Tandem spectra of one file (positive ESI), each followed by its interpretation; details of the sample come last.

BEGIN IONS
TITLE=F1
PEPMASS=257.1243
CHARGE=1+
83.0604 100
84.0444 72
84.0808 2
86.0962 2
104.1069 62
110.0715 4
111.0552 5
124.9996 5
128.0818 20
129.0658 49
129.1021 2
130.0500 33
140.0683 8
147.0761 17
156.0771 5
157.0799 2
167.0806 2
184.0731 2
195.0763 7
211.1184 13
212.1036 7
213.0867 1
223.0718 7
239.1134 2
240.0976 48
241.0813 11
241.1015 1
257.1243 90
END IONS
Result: Ion formula C10H17N4O4+; adduct and structure open. Estimated probability 1.00. RT 39 s.
Assigned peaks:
- 83.0604 C4H7N2+
- 84.0444 C4H6NO+
- 104.1069 C5H14NO+
- 110.0715 C5H8N3+
- 111.0552 C5H7N2O+
- 128.0818 C5H10N3O+
- 129.0658 C5H9N2O2+
- 130.0500 C5H8NO3+
- 147.0761 C5H11N2O3+
- 156.0771 C6H10N3O2+
- 195.0763 C9H11N2O3+ (loss of CH6N2O)
- 211.1184 C9H15N4O2+ (loss of CH2O2)
- 212.1036 C9H14N3O3+ (loss of CH3NO)
- 240.0976 C10H14N3O4+ (loss of NH3)
- 257.1243 C10H17N4O4+ (precursor)

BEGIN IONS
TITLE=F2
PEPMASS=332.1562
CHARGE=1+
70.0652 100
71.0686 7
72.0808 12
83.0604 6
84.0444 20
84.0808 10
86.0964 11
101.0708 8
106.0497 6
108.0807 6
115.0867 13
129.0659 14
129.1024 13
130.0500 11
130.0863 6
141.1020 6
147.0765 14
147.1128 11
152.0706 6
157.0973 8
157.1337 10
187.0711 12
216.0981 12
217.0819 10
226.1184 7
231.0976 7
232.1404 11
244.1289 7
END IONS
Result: Best ion formula, uncertain: C12H22N5O6+. Estimated probability 0.80. RT 41 s.
Assigned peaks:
- 70.0652 C4H8N+
- 72.0808 C4H10N+
- 83.0604 C4H7N2+
- 84.0444 C4H6NO+
- 84.0808 C5H10N+
- 86.0964 C5H12N+
- 101.0708 C4H9N2O+
- 106.0497 C3H8NO3+
- 108.0807 C7H10N+
- 115.0867 C5H11N2O+
- 129.0659 C5H9N2O2+
- 129.1024 C6H13N2O+
- 130.0500 C5H8NO3+
- 130.0863 C6H12NO2+
- 141.1020 C7H13N2O+
- 147.0765 C5H11N2O3+
- 147.1128 C6H15N2O2+
- 152.0706 C8H10NO2+
- 157.0973 C7H13N2O2+
- 157.1337 C8H17N2O+
- 187.0711 C7H11N2O4+
- 216.0981 C8H14N3O4+
- 217.0819 C8H13N2O5+
- 226.1184 C10H16N3O3+
- 231.0976 C9H15N2O5+
- 232.1404 C8H18N5O3+
- 244.1289 C10H18N3O4+ (loss of C2H4N2O2)

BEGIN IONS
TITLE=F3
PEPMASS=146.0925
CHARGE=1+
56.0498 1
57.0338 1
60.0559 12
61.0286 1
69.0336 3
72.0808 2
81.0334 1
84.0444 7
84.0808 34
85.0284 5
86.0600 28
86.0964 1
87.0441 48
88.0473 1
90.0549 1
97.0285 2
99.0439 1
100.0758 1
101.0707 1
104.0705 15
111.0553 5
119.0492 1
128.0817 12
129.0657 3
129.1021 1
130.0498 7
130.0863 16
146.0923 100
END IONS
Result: Ion formula C5H12N3O2+; adduct and structure open. Class: Carboxylic acids and derivatives. Estimated probability 1.00. RT 42 s.
Assigned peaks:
- 69.0336 C4H5O+ (loss of CH7N3O)
- 84.0444 C4H6NO+ (loss of CH6N2O)
- 85.0284 C4H5O2+ (loss of CH7N3)
- 86.0600 C4H8NO+ (loss of CH4N2O)
- 87.0441 C4H7O2+ (loss of CH5N3)
- 104.0705 C4H10NO2+ (loss of CH2N2)
- 111.0553 C5H7N2O+ (loss of H2O + NH3)
- 128.0817 C5H10N3O+ (loss of H2O)
- 129.0657 C5H9N2O2+ (loss of NH3)
- 146.0923 C5H12N3O2+ (precursor)

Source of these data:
Study organism: Mammalia
Instrument: Q Exactive
Material: in vitro digested food
Method: LC-MS/MS, Q Exactive, DDA
Extract: 50% methanol
Title: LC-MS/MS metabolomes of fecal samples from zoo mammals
Keywords: Feces
